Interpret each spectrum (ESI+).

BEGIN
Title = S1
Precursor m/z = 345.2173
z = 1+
285.1957;100% C18H25N2O+ (loss of C2H4O2)
345.2173;93% C20H29N2O3+ (precursor)
284.2004;30% C19H26NO+ (loss of CH3NO2)
147.0553;27% C8H7N2O+ (loss of C12H22O2)
286.1989;21%
146.0602;21% C9H8NO+ (loss of C11H21NO2)
219.0764;15% C11H11N2O3+ (loss of C9H18)
206.0688;13% C10H10N2O3+•
228.0717;9%
207.0764;8% C10H11N2O3+ (loss of C10H18)
END
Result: Ion C20H29N2O3+, likely [M+H]+ of C20H28N2O3; structure open. Retention time: 269 s.

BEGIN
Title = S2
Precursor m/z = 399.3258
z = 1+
399.3259;100% C27H43O2+ (precursor)
81.0700;61% C6H9+
381.3156;53% C27H41O+ (loss of H2O)
109.1014;49% C8H13+
95.0855;49% C7H11+
159.1169;43% C12H15+
145.1013;36% C11H13+
107.0856;34% C8H11+
147.1189;33%
121.1014;32% C9H13+
END
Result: Composition C27H43O2+; not identified further. Retention time: 270 s.

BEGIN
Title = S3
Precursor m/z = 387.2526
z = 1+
369.2424;100% C24H33O3+ (loss of H2O)
311.1997;41% C21H27O2+ (loss of C3H8O2)
370.2459;33%
387.2525;28% C24H35O4+ (precursor)
173.0963;23% C12H13O+
155.0856;22% C12H11+
183.1171;21% C14H15+
97.0649;18% C6H9O+
353.2471;17%
95.0855;16% C7H11+
END
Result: Composition C24H35O4+; not identified further. Retention time: 270 s.
Chance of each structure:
  12alpha-hydroxy-3-oxochola-4,6-dien-24-oate, CC(CCC(=O)O)C1CCC2C3C=CC4=CC(=O)CCC4(C)C3CC(O)C12C as [M+H]+ (30%)
  7alpha,12alpha-dihydroxy-3-oxochol-4-en-24-oate, CC(CCC(=O)O)C1CCC2C3C(O)CC4=CC(=O)CCC4(C)C3CC(O)C12C as [M+H-H2O]+ (5%)
  other (65%)

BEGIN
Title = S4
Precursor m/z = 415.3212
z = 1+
397.3102;100% C27H41O2+ (loss of H2O)
85.0285;74% C4H5O2+
415.3208;48% C27H43O3+ (precursor)
95.0855;38% C7H11+
398.3138;32%
161.1325;29% C12H17+
135.1170;29% C10H15+
107.0856;28% C8H11+
81.0700;26% C6H9+
147.1170;26% C11H15+
END
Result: Composition C27H43O3+; not identified further. Retention time: 274 s.

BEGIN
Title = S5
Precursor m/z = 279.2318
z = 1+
81.0700;100% C6H9+ (loss of C12H22O2)
95.0856;97% C7H11+ (loss of C11H20O2)
67.0546;66% C5H7+
109.1013;56% C8H13+ (loss of C10H18O2)
69.0702;44% C5H9+
121.1014;37% C9H13+ (loss of C9H18O2)
107.0855;34% C8H11+ (loss of C10H20O2)
83.0856;31% C6H11+ (loss of C12H20O2)
123.1170;29% C9H15+ (loss of C9H16O2)
93.0700;27% C7H9+ (loss of C11H22O2)
END
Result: Composition C18H31O2+; not identified further. Retention time: 275 s.

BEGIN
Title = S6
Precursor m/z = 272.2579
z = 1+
254.2476;100% C16H32NO+ (loss of H2O)
255.2510;22%
224.2374;17% C15H30N+ (loss of CH4O2)
236.2371;12% C16H30N+ (loss of 2 H2O)
56.0500;10% C3H6N+
81.0701;9% C6H9+ (loss of C10H25NO2)
95.0856;9% C7H11+ (loss of C9H23NO2)
69.0702;8% C5H9+
67.0546;7% C5H7+
83.0856;6% C6H11+ (loss of C10H23NO2)
END
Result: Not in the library, but it fragments like SPB 17:1;O2 offset by -14.0157 = -CH2. So [M+H]+ of C16H33NO2. Most simply one CH2 fewer (demethylated form or lower homolog), position undetermined. The formula is firmer than the structure. Retention time: 275 s.

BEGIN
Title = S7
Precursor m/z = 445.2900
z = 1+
427.2844;100% C27H39O4+ (loss of H2O)
133.0650;97% C9H9O+
428.2876;33%
155.0856;28% C12H11+
149.0964;21% C10H13O+
145.1013;20% C11H13+
95.0855;20% C7H11+
369.2419;18% C24H33O3+ (loss of C3H8O2)
173.0962;18% C12H13O+
183.1168;17% C14H15+
END
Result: Composition C27H41O5+; not identified further. Retention time: 275 s.

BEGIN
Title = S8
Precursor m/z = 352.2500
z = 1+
289.2158;100% C19H29O2+ (loss of CH5NO2)
271.2052;67% C19H27O+ (loss of CH7NO3)
253.1946;36% C19H25+ (loss of CH9NO4)
299.2007;29% C20H27O2+ (loss of 2 H2O + NH3)
95.0855;29% C7H11+
147.1170;25% C11H15+
290.2194;25%
133.1013;24% C10H13+
145.1016;22% C11H13+
193.1228;21% C12H17O2+ (loss of C8H17NO2)
END
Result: Ion C20H34NO4+, likely [M+NH4]+ of C20H30O4; structure open. Retention time: 276 s.

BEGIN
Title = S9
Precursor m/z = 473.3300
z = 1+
149.0963;100% C10H13O+
95.0856;33% C7H11+
135.1170;31% C10H15+
187.1484;28% C14H19+
107.0856;26% C8H11+
109.1025;25%
185.1356;25%
165.0912;24% C10H13O2+
159.1191;23%
119.0859;23% C9H11+
END
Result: Ion C29H45O5+, likely [M+H]+ of C29H44O5; structure open. Retention time: 276 s.

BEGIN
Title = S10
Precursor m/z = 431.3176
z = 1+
133.0650;100% C9H9O+
413.3055;48% C27H41O3+ (loss of H2O)
395.2947;20% C27H39O2+ (loss of 2 H2O)
414.3087;15%
134.0685;13%
81.0700;10% C6H9+
145.1013;10% C11H13+
95.0856;9% C7H11+
109.1013;9% C8H13+
155.0857;9% C12H11+
END
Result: Composition C27H43O4+; not identified further. Retention time: 278 s.

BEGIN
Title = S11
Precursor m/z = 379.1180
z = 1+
285.0752;100% C16H13O5+ (loss of C6H6O)
183.0291;89% C8H7O5+ (loss of C14H12O)
165.0184;64% C8H5O4+
273.0753;54% C15H13O5+ (loss of C7H6O)
107.0492;39% C7H7O+
286.0786;21%
274.0789;9%
181.0497;7% C9H9O4+ (loss of C13H10O2)
184.0352;6%
191.0345;6% C10H7O4+ (loss of C12H12O2)
END
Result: Ion C22H19O6+, likely [M+H]+ of C22H18O6; structure open. Retention time: 278 s.
Chance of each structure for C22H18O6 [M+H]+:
  Phelligrin A, O=C1CC(c2ccc(O)cc2)Oc2cc(O)c(Cc3ccccc3O)c(O)c21 (13%)
  O=C1CC(c2ccc(O)cc2)Oc2c(Cc3ccccc3O)c(O)cc(O)c21 (in silico) (4%)
  other (83%)

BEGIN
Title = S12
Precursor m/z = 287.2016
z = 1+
81.0701;100% C6H9+
149.1327;67% C11H17+ (loss of C8H10O2)
109.1013;54% C8H13+ (loss of C11H14O2)
95.0855;48% C7H11+ (loss of C12H16O2)
123.1170;46% C9H15+ (loss of C10H12O2)
287.2003;35% C19H27O2+ (precursor)
135.1169;32% C10H15+ (loss of C9H12O2)
107.0856;26% C8H11+ (loss of C11H16O2)
121.1028;24%
69.0701;24% C5H9+
END
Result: Composition C19H27O2+; not identified further. Retention time: 280 s.

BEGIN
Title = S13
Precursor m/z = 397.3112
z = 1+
397.3107;100% C27H41O2+ (precursor)
81.0700;82% C6H9+
159.1169;80% C12H15+
145.1014;69% C11H13+
95.0855;52% C7H11+
123.1170;50% C9H15+
147.1171;43% C11H15+
109.1013;43% C8H13+
133.1014;43% C10H13+
107.0856;39% C8H11+
END
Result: Composition C27H41O2+; not identified further. Retention time: 281 s.

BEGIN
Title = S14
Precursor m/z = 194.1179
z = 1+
194.1179;100% C11H16NO2+ (precursor)
135.0443;59% C8H7O2+ (loss of C3H9N)
58.0656;18% C3H8N+ (loss of C8H8O2)
135.1172;9% C10H15+ (loss of CHNO2)
95.0864;9% C7H11+ (loss of C4H5NO2)
81.0702;8% C6H9+ (loss of C5H7NO2)
113.9640;8%
93.0700;7% C7H9+ (loss of C4H7NO2)
149.1329;7%
109.1025;7%
END
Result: Composition C11H16NO2+; not identified further. Retention time: 281 s.
Chance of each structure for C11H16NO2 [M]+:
  (4-carboxyphenyl)methyl-trimethylazanium, C[N+](C)(C)Cc1ccc(C(=O)O)cc1 (30%)
  other (70%)

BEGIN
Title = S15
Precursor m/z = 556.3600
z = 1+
166.0863;100% C9H12NO2+
120.0810;66% C8H10N+
337.2519;42% C24H33O+
502.3338;31% C33H44NO3+ (loss of 3 H2O)
319.2418;25% C24H31+
504.3150;23%
209.1326;19% C16H17+
227.1439;16% C16H19O+
184.0734;15%
503.3355;14%
END
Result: [M+H]+ of C33H49NO6. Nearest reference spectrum Phe-CA, CC(CCC(=O)NC(Cc1ccccc1)C(=O)O)C1CCC2C3C(O)CC4CC(O)CCC4(C)C3CC(O)C12C; the fit is partial, so an isomer is as likely. The isomer Phe-gMCA (CC(CCC(=O)NC(Cc1ccccc1)C(=O)O)C1CCC2C3C(O)C(O)C4CC(O)CCC4(C)C3CCC12C) fits about as well. Retention time: 282 s.

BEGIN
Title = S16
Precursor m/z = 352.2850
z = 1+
299.2360;100% C21H31O+ (loss of 2 H2O + NH3)
317.2473;75% C21H33O2+ (loss of H2O + NH3)
281.2259;38% C21H29+ (loss of H9NO3)
352.2843;29% C21H38NO3+ (precursor)
300.2451;28% C21H32O+•
318.2512;21%
151.1140;20%
85.0658;17% C5H9O+
147.1191;15%
159.1169;14% C12H15+ (loss of C9H23NO3)
END
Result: Ion C21H38NO3+, likely [M+NH4]+ of C21H34O3; structure open. Likely class: Steroids and steroid derivatives. Retention time: 283 s.
Chance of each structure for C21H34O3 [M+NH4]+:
  5alpha-pregnan-3alpha,11beta-diol-20-one, CC(=O)C1CCC2C3CCC4CC(O)CCC4(C)C3C(O)CC12C (14%)
  CC(=O)C1CCC2C3CC(O)C4CC(O)CCC4(C)C3CCC12C (10%)
  3alpha,12alpha-Dihydroxy-5beta-pregnan-20-one, CC(=O)C1CCC2C3CCC4CC(O)CCC4(C)C3CC(O)C12C (4%)
  CC(=O)C1(O)CCC2C3CCC4CC(O)CCC4(C)C3CCC21C (4%)
  other (68%)

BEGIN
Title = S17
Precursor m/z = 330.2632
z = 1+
277.2157;100% C18H29O2+ (loss of 2 H2O + NH3)
189.1124;97% C9H17O4+ (loss of C9H19N)
99.0805;79% C6H11O+
71.0858;77% C5H11+
125.0963;63% C8H13O+
97.1012;55% C7H13+
151.1119;49% C10H15O+ (loss of C8H21NO3)
179.1434;37% C12H19O+ (loss of C6H17NO3)
95.0855;37% C7H11+
161.1325;34% C12H17+ (loss of C6H19NO4)
END
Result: Ion C18H36NO4+, likely [M+NH4]+ of C18H32O4; structure open. Retention time: 285 s.

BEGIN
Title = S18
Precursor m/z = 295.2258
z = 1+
133.0650;100% C9H9O+ (loss of C9H22O2)
71.0858;100% C5H11+
277.2160;86% C18H29O2+ (loss of H2O)
99.0805;85% C6H11O+ (loss of C12H20O2)
81.0700;77% C6H9+
95.0856;74% C7H11+
151.1120;73% C10H15O+ (loss of C8H16O2)
67.0546;63% C5H7+
107.0857;54% C8H11+ (loss of C10H20O3)
93.0700;53% C7H9+
END
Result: Composition C18H31O3+; not identified further. Retention time: 285 s.

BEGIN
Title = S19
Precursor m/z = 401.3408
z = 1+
277.2156;100% C18H29O2+ (loss of C9H16)
126.0222;65%
121.1014;62% C9H13+
383.3308;58% C27H43O+ (loss of H2O)
81.0701;51% C6H9+
135.1171;47% C10H15+
95.0856;44% C7H11+
109.1013;43% C8H13+
147.1170;40% C11H15+
107.0857;39% C8H11+
END
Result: Composition C27H45O2+; not identified further. Retention time: 287 s.

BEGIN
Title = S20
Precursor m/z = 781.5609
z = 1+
309.2566;100% C23H33+
373.2733;87% C24H37O3+
355.2627;75% C24H35O2+
145.1012;35% C11H13+
391.2838;29% C24H39O4+
310.2599;25%
337.2518;25% C24H33O+
374.2767;22%
356.2661;19%
149.1324;14% C11H17+
END
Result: Composition C48H77O8+; not identified further. Retention time: 288 s.

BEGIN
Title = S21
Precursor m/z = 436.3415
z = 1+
373.2737;100% C24H37O3+ (loss of C2H9NO)
309.2566;93% C23H33+ (loss of C3H13NO4)
355.2627;67% C24H35O2+ (loss of C2H11NO2)
436.3435;46% C26H46NO4+ (precursor)
145.1012;39% C11H13+
356.2675;28%
374.2770;28%
391.2852;27% C24H39O4+ (loss of C2H7N)
310.2597;27%
337.2519;26% C24H33O+ (loss of C2H13NO3)
END
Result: Composition C26H46NO4+; not identified further. Likely class: Steroids and steroid derivatives. Retention time: 289 s.

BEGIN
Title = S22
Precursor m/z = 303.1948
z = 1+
257.1896;100% C18H25O+ (loss of CH2O2)
303.1951;50% C19H27O3+ (precursor)
123.0805;33% C8H11O+ (loss of C11H16O2)
147.1170;25% C11H15+ (loss of C8H12O3)
258.1930;25%
180.1019;23%
239.1791;22% C18H23+ (loss of CH2O2 + H2O)
149.0961;22% C10H13O+ (loss of C9H14O2)
131.0857;15% C10H11+ (loss of C9H16O3)
149.1327;14% C11H17+ (loss of C8H10O3)
END
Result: Ion C19H27O3+, likely [M+H]+ of C19H26O3; structure open. Retention time: 290 s.
Chance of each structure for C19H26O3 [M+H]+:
  CC12CCCC3(OC1=O)C2CCC12CC(=O)C(CCC13C)C2 (13%)
  CC12CCCC3(COC1=O)C1CCC4CC1(CCC23)CC4=O (11%)
  other (76%)

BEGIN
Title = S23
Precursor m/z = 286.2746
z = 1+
268.2629;100% C17H34NO+ (loss of H2O)
227.2005;55% C14H27O2+ (loss of C3H9N)
269.2664;23%
286.2732;17% C17H36NO2+ (precursor)
238.2527;16% C16H32N+ (loss of CH4O2)
224.1245;15%
95.0855;15% C7H11+ (loss of C10H25NO2)
228.2036;13%
81.0701;13% C6H9+
69.0702;10% C5H9+
END
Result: Ion C17H36NO2+, likely [M+H]+ of C17H35NO2; structure open. Retention time: 290 s.

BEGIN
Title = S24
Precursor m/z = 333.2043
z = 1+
287.1997;100% C19H27O2+ (loss of CH2O2)
333.2049;96% C20H29O4+ (precursor)
269.1894;75% C19H25O+ (loss of CH2O2 + H2O)
315.1941;58% C20H27O3+ (loss of H2O)
109.1013;52% C8H13+
95.0855;50% C7H11+
107.0855;48% C8H11+
165.0910;46% C10H13O2+ (loss of C10H16O2)
149.1325;45% C11H17+ (loss of C9H12O4)
121.1011;45% C9H13+
END
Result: Composition C20H29O4+; not identified further. Retention time: 291 s.

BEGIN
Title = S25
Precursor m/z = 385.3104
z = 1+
367.2990;100% C26H39O+ (loss of H2O)
161.1324;65% C12H17+
159.1167;61% C12H15+
349.2894;53% C26H37+ (loss of 2 H2O)
147.1169;51% C11H15+
173.1328;51% C13H17+
81.0700;50% C6H9+
95.0855;49% C7H11+
113.0961;48% C7H13O+
187.1511;43%
END
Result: Composition C26H41O2+; not identified further. Retention time: 292 s.

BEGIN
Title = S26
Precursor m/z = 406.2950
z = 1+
371.2578;100% C24H35O3+ (loss of H2O + NH3)
325.2519;70% C23H33O+ (loss of CH7NO3)
147.1169;35% C11H15+
372.2612;33%
355.2627;30%
389.2684;24% C24H37O4+ (loss of NH3)
353.2471;23% C24H33O2+ (loss of 2 H2O + NH3)
373.2727;23%
326.2553;22%
145.1012;20% C11H13+
END
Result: Ion C24H40NO4+, likely [M+NH4]+ of C24H36O4; structure open. Retention time: 293 s.
Chance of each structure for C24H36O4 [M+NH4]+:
  3,12-Diketocholanic acid, CC(CCC(=O)O)C1CCC2C3CCC4CC(=O)CCC4(C)C3CC(=O)C12C (45%)
  3,7-Diketocholanic acid, CC(CCC(=O)O)C1CCC2C3C(=O)CC4CC(=O)CCC4(C)C3CCC12C (7%)
  other (48%)

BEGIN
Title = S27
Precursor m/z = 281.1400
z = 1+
135.0806;100% C9H11O+ (loss of C6H10O4)
107.0855;52% C8H11+ (loss of C7H10O5)
69.0338;40% C4H5O+
256.0025;14%
95.0855;13% C7H11+ (loss of C8H10O5)
83.0493;12% C5H7O+ (loss of C10H14O4)
85.0284;12% C4H5O2+ (loss of C11H16O3)
57.0703;12% C4H9+
129.0547;12% C6H9O3+ (loss of C9H12O2)
111.0442;11% C6H7O2+ (loss of C9H14O3)
END
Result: Composition C15H21O5+; not identified further. Retention time: 295 s.
Chance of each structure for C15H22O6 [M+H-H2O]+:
  Cc1ccc(C2OC(CO)C(O)C(C(O)CO)O2)cc1C (18%)
  Cc1ccc(C2OCC(O)C(C(O)C(O)CO)O2)cc1C (8%)
  other (74%)

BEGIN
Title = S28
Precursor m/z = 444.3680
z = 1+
85.0285;100% C4H5O2+
444.3685;44% C25H50NO5+ (precursor)
60.0812;13% C3H10N+
165.0909;8% C10H13O2+
149.0962;6% C10H13O+
86.0318;5%
119.0856;4% C9H11+
367.2844;4%
144.1019;4%
95.0855;3%
END
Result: CAR 18:0;O, C25H49NO5, [M+H]+; acylcarnitine by its class-specific fragments. Only the carbons, unsaturation and extra oxygens of the chain are known. Retention time: 296 s.

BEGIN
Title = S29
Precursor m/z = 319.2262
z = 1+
273.2207;100% C19H29O+ (loss of CH2O2)
81.0700;88% C6H9+
139.1119;81% C9H15O+ (loss of C11H16O2)
121.1012;76% C9H13+ (loss of C11H18O3)
123.1169;68% C9H15+ (loss of C11H16O3)
107.0855;64% C8H11+
255.2103;54% C19H27+ (loss of CH2O2 + H2O)
165.0911;53% C10H13O2+ (loss of C10H18O)
95.0855;50% C7H11+
93.0698;48% C7H9+
END
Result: Composition C20H31O3+; not identified further. Likely class: Prenol lipids. Retention time: 296 s.

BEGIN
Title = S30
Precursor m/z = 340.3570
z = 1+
340.3573;100% C22H46NO+ (precursor)
200.2010;4% C12H26NO+ (loss of C10H20)
186.2218;4% C12H28N+ (loss of C10H18O)
95.0855;1% C7H11+
81.0701;1% C6H9+
322.2613;1%
57.0703;1% C4H9+
58.0656;1% C3H8N+
83.0855;1% C6H11+
282.0971;1%
END
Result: Composition C22H46NO+; not identified further. Retention time: 297 s.

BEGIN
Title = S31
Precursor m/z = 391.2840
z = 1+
355.2629;100% C24H35O2+ (loss of 2 H2O)
149.0233;94%
309.2567;90% C23H33+ (loss of CH6O4)
145.1013;53% C11H13+
373.2734;43% C24H37O3+ (loss of H2O)
337.2520;31% C24H33O+ (loss of 3 H2O)
356.2664;31%
310.2602;28%
159.1167;27% C12H15+
149.1325;20% C11H17+
END
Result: [M+H]+ of C24H38O4. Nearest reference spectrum 12-Ketolithocholic acid, OC(=O)CCC(C)C1CCC2C3CCC4CC(O)CCC4(C)C3CC(=O)C12C; the fit is partial, so an isomer is as likely. Retention time: 298 s.

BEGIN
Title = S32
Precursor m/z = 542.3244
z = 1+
184.0735;100% C5H15NO4P+
104.1070;65% C5H14NO+
86.0964;18% C5H12N+
124.9999;7% C2H6O4P+
185.0771;7%
542.3249;5% C28H49NO7P+ (precursor)
60.0812;4% C3H10N+
105.1103;4%
524.3132;2%
95.0854;2%
END
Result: LPC 20:5, C28H48NO7P, [M+H]+; lysophosphatidylcholine by its class-specific fragments. Retention time: 298 s.

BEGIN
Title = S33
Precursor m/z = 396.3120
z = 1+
85.0285;100% C4H5O2+
357.2784;52%
396.3109;44% C23H42NO4+ (precursor)
339.2678;18%
81.0700;14% C6H9+
60.0812;13% C3H10N+
95.0855;12% C7H11+
135.1169;9% C10H15+
215.1793;8% C16H23+ (loss of C7H19NO4)
195.1381;8% C12H19O2+
END
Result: Composition C23H42NO4+; not identified further. Retention time: 299 s.

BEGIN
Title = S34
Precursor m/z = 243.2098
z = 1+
243.2104;100% C18H27+ (precursor)
81.0700;20% C6H9+ (loss of C12H18)
95.0855;17% C7H11+ (loss of C11H16)
147.1170;16% C11H15+ (loss of C7H12)
187.1482;15% C14H19+ (loss of C4H8)
135.1170;14% C10H15+ (loss of C8H12)
149.1326;14% C11H17+ (loss of C7H10)
107.0856;10% C8H11+ (loss of C10H16)
133.1013;10% C10H13+ (loss of C8H14)
121.1013;9% C9H13+ (loss of C9H14)
END
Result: Composition C18H27+; not identified further. Retention time: 300 s.

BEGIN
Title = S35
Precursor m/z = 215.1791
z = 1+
215.1794;100% C16H23+ (precursor)
159.1167;14% C12H15+ (loss of C4H8)
133.1013;12% C10H13+ (loss of C6H10)
119.0857;12% C9H11+ (loss of C7H12)
107.0855;10% C8H11+ (loss of C8H12)
145.1013;10% C11H13+ (loss of C5H10)
121.1013;10% C9H13+ (loss of C7H10)
105.0699;10% C8H9+ (loss of C8H14)
95.0855;9% C7H11+ (loss of C9H12)
173.1325;7% C13H17+ (loss of C3H6)
END
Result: Composition C16H23+; not identified further. Possibly formed in the source. Retention time: 300 s.

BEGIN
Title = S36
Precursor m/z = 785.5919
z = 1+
357.2784;100% C24H37O2+
358.2817;27%
339.2678;14% C24H35O+
215.1792;11% C16H23+
135.1169;9% C10H15+
195.1380;7% C12H19O2+
221.1533;7% C14H21O2+
81.0699;7% C6H9+
175.1481;7% C13H19+
161.1323;7% C12H17+
END
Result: Composition C48H81O8+; not identified further. Retention time: 301 s.
Chance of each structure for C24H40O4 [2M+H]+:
  ChenoDeoxyCholic acid, CC(CCC(=O)O)C1CCC2C3C(O)CC4CC(O)CCC4(C)C3CCC12C (27%)
  Deoxycholic acid, CC(CCC(=O)O)C1CCC2C3CCC4CC(O)CCC4(C)C3CC(O)C12C (16%)
  Hyodeoxycholic acid, CC(CCC(=O)O)C1CCC2C3CC(O)C4CC(O)CCC4(C)C3CCC12C (13%)
  1beta,3alpha-Dihydroxy-5beta-cholan-24-oic Acid, CC(CCC(=O)O)C1CCC2C3CCC4CC(O)CC(O)C4(C)C3CCC12C (9%)
  CC(CCC(=O)O)C1CCC2C3CCC4CC(O)CCC4(C)C3C(O)CC12C (8%)
  other (27%)

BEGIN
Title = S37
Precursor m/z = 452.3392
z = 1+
357.2784;100% C24H37O2+ (loss of C2H9NO3)
104.1069;47%
358.2817;27%
60.0448;17%
339.2679;14% C24H35O+ (loss of C2H11NO4)
215.1792;11% C16H23+
86.0964;10%
135.1169;10% C10H15+
61.0400;9%
184.0734;8%
END
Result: Composition C26H46NO5+; not identified further. Retention time: 301 s.

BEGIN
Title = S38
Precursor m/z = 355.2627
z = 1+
95.0853;100% C7H11+
81.0698;96% C6H9+
135.1167;94% C10H15+
109.1010;86% C8H13+
215.1790;85% C16H23+ (loss of C8H12O2)
121.1010;73% C9H13+
107.0853;73% C8H11+
149.1322;72% C11H17+
161.1321;67% C12H17+ (loss of C12H18O2)
147.1166;67% C11H15+
END
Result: Composition C24H35O2+; not identified further. Retention time: 302 s.

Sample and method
Source: Mus musculus
Acquired on: Q Exactive
Run details: medium: high-fat diet; health: healthy; time: age 11.5 weeks; treatment: air (control); genotype: Ldlr knockout; method: RPLC positive mode Q Exactive; material: feces
Dataset: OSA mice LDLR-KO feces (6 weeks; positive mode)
